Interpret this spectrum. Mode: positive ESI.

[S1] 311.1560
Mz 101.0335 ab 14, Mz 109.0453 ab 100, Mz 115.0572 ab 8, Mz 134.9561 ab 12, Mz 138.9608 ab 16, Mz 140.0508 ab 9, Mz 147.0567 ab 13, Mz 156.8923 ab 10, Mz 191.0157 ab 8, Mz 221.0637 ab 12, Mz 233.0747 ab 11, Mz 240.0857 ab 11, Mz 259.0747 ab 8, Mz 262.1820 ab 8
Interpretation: C19H19FN2O, seen as [M+H]+; assigned to N-desmethyl-citalopram, CNCCCC1(c2ccc(F)cc2)OCc2cc(C#N)ccc21. It comes off at 967 s.
Peaks:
- 109.0453: C7H6F+ fluorobenzyl
- 140.0508: C7H7FNO+
- 221.0637: C15H8FN+•
Possible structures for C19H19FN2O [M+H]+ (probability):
- N-desmethyl-citalopram, CNCCCC1(c2ccc(F)cc2)OCc2cc(C#N)ccc21 (100%)
- none of these (0%)

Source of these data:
Organism or sample type: Homo sapiens
Instrument: 6530 QTOF
This injection: time: 4 h
Study: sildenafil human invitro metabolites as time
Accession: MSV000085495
